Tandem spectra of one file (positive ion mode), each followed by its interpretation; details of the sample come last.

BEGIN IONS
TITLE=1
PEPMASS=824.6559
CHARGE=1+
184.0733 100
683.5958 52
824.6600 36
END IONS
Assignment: ether phosphatidylcholine; PC O-40:4; C48H90NO7P; [M+H]+.
Assigned peaks: 824.6600 C48H91NO7P+ (precursor) | 683.5958 C45H79O4+ | 184.0733 C5H15NO4P+

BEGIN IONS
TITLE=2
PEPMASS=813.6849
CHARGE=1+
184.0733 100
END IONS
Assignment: C47H94N2O6P+; most likely C47H93N2O6P as [M+H]+. No structure assigned. Likely class: Sphingolipids.
Assigned peaks: 184.0733 C5H15NO4P+

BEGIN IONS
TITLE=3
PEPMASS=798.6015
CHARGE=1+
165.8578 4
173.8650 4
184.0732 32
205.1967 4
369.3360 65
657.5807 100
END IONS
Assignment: Composition C45H85NO8P+; not identified further. Likely class: Glycerophospholipids.
Assigned peaks: 657.5807 C43H77O4+ | 369.3360 C23H45O3+ | 184.0732 C5H15NO4P+

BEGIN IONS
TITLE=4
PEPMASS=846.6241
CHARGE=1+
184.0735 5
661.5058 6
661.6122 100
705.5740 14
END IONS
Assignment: Level 3: PS 40:1 | C46H88NO10P | [M+H]+.
Assigned peaks: 661.6122 C43H81O4+

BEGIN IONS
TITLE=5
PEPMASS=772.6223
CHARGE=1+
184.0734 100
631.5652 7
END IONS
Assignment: Lipid: PC O-36:2 (C44H86NO7P, [M+H]+).
Assigned peaks: 631.5652 C41H75O4+ | 184.0734 C5H15NO4P+

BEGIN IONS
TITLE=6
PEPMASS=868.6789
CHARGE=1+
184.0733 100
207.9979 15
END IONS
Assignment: Fragments are those of a phosphatidylcholine. Mass fits PC 42:3, C50H94NO8P, as [M+H]+.
Assigned peaks: 184.0733 C5H15NO4P+

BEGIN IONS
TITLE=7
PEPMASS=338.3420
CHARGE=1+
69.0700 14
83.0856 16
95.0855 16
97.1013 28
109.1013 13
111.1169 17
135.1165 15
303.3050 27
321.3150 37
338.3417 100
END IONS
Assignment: FA 22:1 amide, C22H43NO, [M+H]+ (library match). Compound class: fatty acid amide.
Assigned peaks: 338.3417 C22H44NO+ (precursor) | 321.3150 C22H41O+ | 303.3050 C22H39+ | 135.1165 C10H15+ | 111.1169 C8H15+ | 109.1013 C8H13+ | 97.1013 C7H13+ | 95.0855 C7H11+ | 83.0856 C6H11+ | 69.0700 C5H9+

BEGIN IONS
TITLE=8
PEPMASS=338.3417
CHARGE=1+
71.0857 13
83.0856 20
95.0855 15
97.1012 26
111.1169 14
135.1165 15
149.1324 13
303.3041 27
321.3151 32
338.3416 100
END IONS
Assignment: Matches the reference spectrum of FA 22:1 amide: C22H43NO, ion [M+H]+. Class: fatty acid amide.
Assigned peaks: 338.3416 C22H44NO+ (precursor) | 321.3151 C22H41O+ | 303.3041 C22H39+ | 149.1324 C11H17+ | 135.1165 C10H15+ | 111.1169 C8H15+ | 97.1012 C7H13+ | 95.0855 C7H11+ | 83.0856 C6H11+ | 71.0857 C5H11+

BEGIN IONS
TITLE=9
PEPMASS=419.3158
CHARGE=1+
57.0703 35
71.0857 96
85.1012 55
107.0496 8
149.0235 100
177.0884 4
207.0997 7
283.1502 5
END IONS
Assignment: C26H43O4+ fits the precursor and fragments; [M+H]+ of C26H42O4. Structure not assigned.
Assigned peaks: 149.0235 C8H5O3+ | 107.0496 C7H7O+ | 85.1012 C6H13+ | 71.0857 C5H11+ | 57.0703 C4H9+

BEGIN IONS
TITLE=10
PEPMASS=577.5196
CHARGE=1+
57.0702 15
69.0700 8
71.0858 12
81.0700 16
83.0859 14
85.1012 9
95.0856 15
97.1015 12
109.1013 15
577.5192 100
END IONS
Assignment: Composition C37H69O4+; not identified further. Likely class: Glycerolipids.
Assigned peaks: 577.5192 C37H69O4+ (precursor) | 109.1013 C8H13+ | 97.1015 C7H13+ | 95.0856 C7H11+ | 85.1012 C6H13+ | 83.0859 C6H11+ | 81.0700 C6H9+ | 71.0858 C5H11+ | 69.0700 C5H9+ | 57.0702 C4H9+

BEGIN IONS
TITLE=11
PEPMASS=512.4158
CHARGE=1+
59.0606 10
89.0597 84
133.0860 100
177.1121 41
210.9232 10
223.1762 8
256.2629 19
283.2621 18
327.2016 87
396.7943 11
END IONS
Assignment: C26H58NO8+; most likely C26H54O8 as [M+NH4]+. No structure assigned. Likely class: Organooxygen compounds.
Assigned peaks: 327.2016 C14H31O8+ | 256.2629 C16H34NO+ | 177.1121 C8H17O4+ | 133.0860 C6H13O3+ | 89.0597 C4H9O2+
Ranked candidates for C26H54O8 [M+NH4]+: Dodecylheptaglycol, CCCCCCCCCCCCOCCOCCOCCOCCOCCOCCOCCO (0.30) | CCCCCCCCCCC(C)OCCOCCOCCOCCOCCOCCOCCO (in silico) (0.05) | none of these (0.65)

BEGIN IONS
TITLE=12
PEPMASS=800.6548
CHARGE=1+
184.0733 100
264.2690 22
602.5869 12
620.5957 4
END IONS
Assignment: Level 3: PC O-38:2 | C46H90NO7P | [M+H]+.
Assigned peaks: 620.5957 C40H78NO3+ | 602.5869 C40H76NO2+ | 264.2690 C18H34N+ | 184.0733 C5H15NO4P+

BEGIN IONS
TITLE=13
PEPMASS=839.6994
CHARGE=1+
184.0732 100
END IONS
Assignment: Lipid: SM 44:3;O2 (C49H95N2O6P, [M+H]+).
Assigned peaks: 184.0732 C5H15NO4P+

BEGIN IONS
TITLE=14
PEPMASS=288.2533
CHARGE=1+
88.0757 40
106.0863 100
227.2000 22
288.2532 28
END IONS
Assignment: Lauryl diethanolamide, CCCCCCCCCCCC(=O)N(CCO)CCO or a close isomer (C16H33NO3, [M+H]+).
Assigned peaks: 288.2532 C16H34NO3+ (precursor) | 227.2000 C14H27O2+ | 106.0863 C4H12NO2+ | 88.0757 C4H10NO+
Ranked candidates for C16H33NO3 [M+H]+: Lauryl diethanolamide, CCCCCCCCCCCC(=O)N(CCO)CCO (0.16) | none of these (0.84)

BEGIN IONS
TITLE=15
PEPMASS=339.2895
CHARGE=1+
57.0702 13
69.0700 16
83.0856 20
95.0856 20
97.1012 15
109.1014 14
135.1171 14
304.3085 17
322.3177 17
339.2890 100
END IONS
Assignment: Composition C21H39O3+; not identified further. Likely class: Glycerolipids. May be an in-source fragment.
Assigned peaks: 339.2890 C21H39O3+ (precursor) | 135.1171 C10H15+ | 109.1014 C8H13+ | 97.1012 C7H13+ | 95.0856 C7H11+ | 83.0856 C6H11+ | 69.0700 C5H9+ | 57.0702 C4H9+

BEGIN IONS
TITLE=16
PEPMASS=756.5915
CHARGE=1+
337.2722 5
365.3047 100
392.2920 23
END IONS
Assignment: Composition C43H83NO7P+; not identified further. Likely class: Glycerophospholipids.
Assigned peaks: 392.2920 C20H43NO4P+ | 365.3047 C23H41O3+

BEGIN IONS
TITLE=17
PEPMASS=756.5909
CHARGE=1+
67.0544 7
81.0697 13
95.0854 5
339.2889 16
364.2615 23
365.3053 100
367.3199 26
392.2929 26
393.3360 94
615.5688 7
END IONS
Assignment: [M+H]+ of PE O-38:3, C43H82NO7P.
Assigned peaks: 615.5688 C41H75O3+ | 393.3360 C25H45O3+ | 392.2929 C20H43NO4P+ | 367.3199 C23H43O3+ | 365.3053 C23H41O3+ | 364.2615 C18H39NO4P+ | 339.2889 C21H39O3+ | 95.0854 C7H11+ | 81.0697 C6H9+ | 67.0544 C5H7+

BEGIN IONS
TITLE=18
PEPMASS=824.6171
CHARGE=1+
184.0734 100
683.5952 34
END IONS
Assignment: Composition C47H87NO8P+; not identified further. Likely class: Glycerophospholipids.
Assigned peaks: 683.5952 C45H79O4+ | 184.0734 C5H15NO4P+

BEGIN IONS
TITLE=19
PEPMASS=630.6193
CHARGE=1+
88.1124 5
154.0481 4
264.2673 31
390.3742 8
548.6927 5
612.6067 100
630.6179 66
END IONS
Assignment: Composition C42H80NO2+; not identified further.
Assigned peaks: 630.6179 C42H80NO2+ (precursor) | 612.6067 C42H78NO+ | 390.3742 C26H48NO+ | 88.1124 C5H14N+

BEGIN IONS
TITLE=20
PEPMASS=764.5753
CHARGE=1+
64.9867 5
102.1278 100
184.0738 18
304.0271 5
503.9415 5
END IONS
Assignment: No annotation.

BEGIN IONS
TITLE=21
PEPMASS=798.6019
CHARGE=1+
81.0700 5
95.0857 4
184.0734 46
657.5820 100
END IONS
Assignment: Composition C45H85NO8P+; not identified further. Likely class: Glycerophospholipids.
Assigned peaks: 657.5820 C43H77O4+ | 184.0734 C5H15NO4P+ | 95.0857 C7H11+ | 81.0700 C6H9+

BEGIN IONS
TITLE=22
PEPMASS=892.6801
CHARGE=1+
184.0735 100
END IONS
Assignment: Level 3: PC 44:5 | C52H94NO8P | [M+H]+.
Assigned peaks: 184.0735 C5H15NO4P+

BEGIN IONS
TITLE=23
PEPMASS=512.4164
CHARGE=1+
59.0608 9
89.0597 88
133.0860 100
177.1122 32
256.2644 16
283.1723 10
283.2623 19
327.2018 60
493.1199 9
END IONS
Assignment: C26H58NO8+; most likely C26H54O8 as [M+NH4]+. No structure assigned. Likely class: Organooxygen compounds.
Assigned peaks: 327.2018 C14H31O8+ | 256.2644 C16H34NO+ | 177.1122 C8H17O4+ | 133.0860 C6H13O3+ | 89.0597 C4H9O2+
Ranked candidates for C26H54O8 [M+NH4]+: Dodecylheptaglycol, CCCCCCCCCCCCOCCOCCOCCOCCOCCOCCOCCO (0.30) | CCCCCCCCCCC(C)OCCOCCOCCOCCOCCOCCOCCO (in silico) (0.05) | none of these (0.65)

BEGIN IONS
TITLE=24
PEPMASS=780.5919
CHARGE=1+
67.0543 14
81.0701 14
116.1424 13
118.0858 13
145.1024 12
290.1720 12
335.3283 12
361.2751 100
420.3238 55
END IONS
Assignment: Composition C45H83NO7P+; not identified further.
Assigned peaks: 420.3238 C22H47NO4P+ | 361.2751 C23H37O3+ | 118.0858 C5H12NO2+ | 81.0701 C6H9+ | 67.0543 C5H7+

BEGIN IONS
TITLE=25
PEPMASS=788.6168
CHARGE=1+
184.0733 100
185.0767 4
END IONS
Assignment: C44H87NO8P+; most likely C44H86NO8P as [M+H]+. No structure assigned. Likely class: Glycerophospholipids.
Assigned peaks: 184.0733 C5H15NO4P+

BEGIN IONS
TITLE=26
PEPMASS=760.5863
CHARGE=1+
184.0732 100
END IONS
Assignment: Level 3: PC 34:1 | C42H82NO8P | [M+H]+.
Assigned peaks: 184.0732 C5H15NO4P+

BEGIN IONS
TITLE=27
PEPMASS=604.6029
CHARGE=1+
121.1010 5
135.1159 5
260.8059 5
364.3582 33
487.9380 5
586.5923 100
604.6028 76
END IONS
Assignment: Composition C40H78NO2+; not identified further.
Assigned peaks: 604.6028 C40H78NO2+ (precursor) | 586.5923 C40H76NO+ | 364.3582 C24H46NO+ | 135.1159 C10H15+ | 121.1010 C9H13+

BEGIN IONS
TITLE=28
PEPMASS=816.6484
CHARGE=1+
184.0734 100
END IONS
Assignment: C46H91NO8P+; most likely C46H90NO8P as [M+H]+. No structure assigned. Likely class: Glycerophospholipids.
Assigned peaks: 184.0734 C5H15NO4P+

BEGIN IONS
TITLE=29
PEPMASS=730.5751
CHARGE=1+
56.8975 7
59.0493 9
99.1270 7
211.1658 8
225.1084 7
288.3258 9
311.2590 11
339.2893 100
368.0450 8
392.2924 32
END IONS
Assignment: Composition C41H81NO7P+; not identified further. Likely class: Glycerophospholipids.
Assigned peaks: 392.2924 C20H43NO4P+ | 339.2893 C21H39O3+ | 311.2590 C19H35O3+ | 59.0493 C3H7O+

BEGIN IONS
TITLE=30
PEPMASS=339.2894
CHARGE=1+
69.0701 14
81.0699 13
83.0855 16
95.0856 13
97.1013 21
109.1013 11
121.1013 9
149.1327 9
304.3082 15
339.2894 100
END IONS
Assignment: Composition C21H39O3+; not identified further. Likely class: Glycerolipids. May be an in-source fragment.
Assigned peaks: 339.2894 C21H39O3+ (precursor) | 149.1327 C11H17+ | 121.1013 C9H13+ | 109.1013 C8H13+ | 97.1013 C7H13+ | 95.0856 C7H11+ | 83.0855 C6H11+ | 81.0699 C6H9+ | 69.0701 C5H9+

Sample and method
Source: Homo sapiens
Mass spectrometer: Thermo Q Exactive Orbitrap
Study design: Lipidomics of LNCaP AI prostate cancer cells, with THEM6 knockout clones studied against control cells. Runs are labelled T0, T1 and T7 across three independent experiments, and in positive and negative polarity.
Run details: method: positive polarity, reversed-phase C18; strain: LNCaP AI; extract: butanol-methanol (1:1); material: LNCaP AI cells; chromatography: Reversed phase; Acquity CSH C18 (100 x 2.1mm, 1.7um)
Project: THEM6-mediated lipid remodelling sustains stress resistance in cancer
